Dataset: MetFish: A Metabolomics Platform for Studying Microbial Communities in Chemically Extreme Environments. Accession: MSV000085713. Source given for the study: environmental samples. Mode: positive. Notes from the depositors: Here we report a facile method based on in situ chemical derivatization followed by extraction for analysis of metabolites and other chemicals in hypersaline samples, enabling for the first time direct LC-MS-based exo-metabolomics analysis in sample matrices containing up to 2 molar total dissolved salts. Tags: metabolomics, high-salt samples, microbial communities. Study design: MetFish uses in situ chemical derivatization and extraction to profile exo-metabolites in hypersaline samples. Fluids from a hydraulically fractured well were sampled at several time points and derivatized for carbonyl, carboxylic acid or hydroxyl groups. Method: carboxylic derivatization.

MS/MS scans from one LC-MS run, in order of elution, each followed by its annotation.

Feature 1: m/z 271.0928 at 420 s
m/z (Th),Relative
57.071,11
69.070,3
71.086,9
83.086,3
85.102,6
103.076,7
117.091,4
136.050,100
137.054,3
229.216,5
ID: The ion is C12H11N6O2+. Another ion of the same compound would help confirm this.
Peak formulas, by exact mass: 136.050 C6H6N3O+

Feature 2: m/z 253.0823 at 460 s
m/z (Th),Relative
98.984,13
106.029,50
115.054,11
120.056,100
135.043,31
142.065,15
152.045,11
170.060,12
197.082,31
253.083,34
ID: Ion C12H9N6O+, likely [M+H]+ of C12H8N6O; structure open.
Structure candidates for C12H8N6O [M+H]+, most likely first: 1-(benzotriazol-1-yloxy)benzotriazole, c1ccc2c(c1)nnn2On1nnc2ccccc21 (0.25) | 5-(2H-benzotriazol-5-yloxy)-2H-benzotriazole, c1cc2n[nH]nc2cc1Oc1ccc2n[nH]nc2c1 (0.05) | other (0.70)
Peak formulas, by exact mass: 106.029 C6H4NO+ | 120.056 C6H6N3+ | 135.043 C6H5N3O+• | 197.082 C11H9N4+ | 253.083 C12H9N6O+ (precursor)

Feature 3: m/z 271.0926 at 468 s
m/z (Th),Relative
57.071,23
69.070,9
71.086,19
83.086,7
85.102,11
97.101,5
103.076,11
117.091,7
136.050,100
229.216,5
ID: The ion is C12H11N6O2+. Another ion of the same compound would help confirm this.
Peak formulas, by exact mass: 136.050 C6H6N3O+

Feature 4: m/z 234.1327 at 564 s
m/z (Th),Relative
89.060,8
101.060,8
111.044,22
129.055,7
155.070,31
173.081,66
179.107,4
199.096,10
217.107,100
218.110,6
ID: The ion is C10H20NO5+.
Peak formulas, by exact mass: 89.060 C4H9O2+ | 101.060 C5H9O2+ | 111.044 C6H7O2+ | 129.055 C6H9O3+ | 155.070 C8H11O3+ | 173.081 C8H13O4+ | 199.096 C10H15O4+ | 217.107 C10H17O5+

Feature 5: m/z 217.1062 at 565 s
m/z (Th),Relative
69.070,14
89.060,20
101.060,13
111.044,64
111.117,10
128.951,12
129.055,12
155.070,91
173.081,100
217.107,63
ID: The ion is C10H17O5+. May be an in-source fragment of 4.
Peak formulas, by exact mass: 69.070 C5H9+ | 89.060 C4H9O2+ | 101.060 C5H9O2+ | 111.044 C6H7O2+ | 111.117 C8H15+ | 129.055 C6H9O3+ | 155.070 C8H11O3+ | 173.081 C8H13O4+ | 217.107 C10H17O5+ (precursor)

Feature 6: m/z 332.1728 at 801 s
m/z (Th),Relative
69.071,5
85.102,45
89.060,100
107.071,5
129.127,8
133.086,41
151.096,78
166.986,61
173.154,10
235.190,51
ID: Ion C12H30NO7S+, likely [M+NH4]+ of C12H26O7S; structure open. Likely class: Organic sulfuric acids and derivatives.
Structure candidates for C12H26O7S [M+NH4]+, most likely first: 2-[2-(2-hexoxyethoxy)ethoxy]ethyl hydrogen sulfate, CCCCCCOCCOCCOCCOS(=O)(=O)O (0.52) | other (0.48)
Peak formulas, by exact mass: 69.071 C5H9+ | 85.102 C6H13+ | 89.060 C4H9O2+ | 107.071 C4H11O3+ | 129.127 C8H17O+ | 133.086 C6H13O3+ | 151.096 C6H15O4+ | 173.154 C10H21O2+ | 235.190 C12H27O4+

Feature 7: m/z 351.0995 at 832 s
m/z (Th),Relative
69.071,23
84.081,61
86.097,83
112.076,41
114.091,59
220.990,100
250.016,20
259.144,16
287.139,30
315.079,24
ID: Ion C16H19N2O5S+, likely [M+H]+ of C16H18N2O5S; structure open.
Peak formulas, by exact mass: 69.071 C5H9+ | 84.081 C5H10N+ | 86.097 C5H12N+ | 112.076 C6H10NO+ | 114.091 C6H12NO+ | 250.016 C11H8NO4S+ | 259.144 C15H19N2O2+ | 287.139 C16H19N2O3+ | 315.079 C16H15N2O3S+

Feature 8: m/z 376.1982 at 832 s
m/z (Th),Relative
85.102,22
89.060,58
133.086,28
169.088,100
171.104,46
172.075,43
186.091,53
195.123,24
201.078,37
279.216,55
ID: The ion is C14H34NO8S+. Likely class: Organic sulfuric acids and derivatives.
Peak formulas, by exact mass: 85.102 C6H13+ | 89.060 C4H9O2+ | 133.086 C6H13O3+ | 169.088 C12H11N+• | 171.104 C12H13N+• | 172.075 C11H10NO+ | 186.091 C12H12NO+ | 195.123 C8H19O5+ | 279.216 C14H31O5+

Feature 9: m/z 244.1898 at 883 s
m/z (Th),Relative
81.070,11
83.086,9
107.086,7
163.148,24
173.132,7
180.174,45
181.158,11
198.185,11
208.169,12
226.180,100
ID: Ion C13H26NO3+, likely [M+H]+ of C13H25NO3; structure open.
Structure candidates for C13H25NO3 [M+H]+, most likely first: 13-amino-13-oxotridecanoic acid, NC(=O)CCCCCCCCCCCC(=O)O (in silico) (0.21) | other (0.79)
Peak formulas, by exact mass: 81.070 C6H9+ | 83.086 C6H11+ | 107.086 C8H11+ | 163.148 C12H19+ | 173.132 C13H17+ | 180.174 C12H22N+ | 181.158 C12H21O+ | 198.185 C12H24NO+ | 208.169 C13H22NO+ | 226.180 C13H24NO2+

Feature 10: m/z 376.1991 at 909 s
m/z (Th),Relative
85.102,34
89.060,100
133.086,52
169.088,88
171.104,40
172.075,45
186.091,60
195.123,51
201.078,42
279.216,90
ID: The ion is C14H34NO8S+.
Peak formulas, by exact mass: 85.102 C6H13+ | 89.060 C4H9O2+ | 133.086 C6H13O3+ | 169.088 C12H11N+• | 171.104 C12H13N+• | 172.075 C11H10NO+ | 186.091 C12H12NO+ | 195.123 C8H19O5+ | 279.216 C14H31O5+

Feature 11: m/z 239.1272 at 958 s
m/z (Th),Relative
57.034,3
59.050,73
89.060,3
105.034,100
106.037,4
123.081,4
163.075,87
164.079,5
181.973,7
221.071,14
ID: Ion C13H19O4+, likely [M+H]+ of C13H18O4; structure open.
Structure candidates for C13H18O4 [M+H]+, most likely first: 2-[2-(2-methoxyethoxy)ethoxy]-1-phenylethanone, COCCOCCOCC(=O)c1ccccc1 (0.14) | 1-(2-hydroxypropoxy)propan-2-yl benzoate, CC(O)COCC(C)OC(=O)c1ccccc1 (0.09) | other (0.77)
Peak formulas, by exact mass: 59.050 C3H7O+ | 105.034 C7H5O+ | 163.075 C10H11O2+

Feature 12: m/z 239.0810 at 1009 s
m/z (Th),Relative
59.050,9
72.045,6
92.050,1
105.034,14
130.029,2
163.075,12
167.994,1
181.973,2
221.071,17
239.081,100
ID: The ion is C14H11N2O2+.
Peak formulas, by exact mass: 92.050 C6H6N+ | 105.034 C7H5O+ | 221.071 C14H9N2O+ | 239.081 C14H11N2O2+ (precursor)
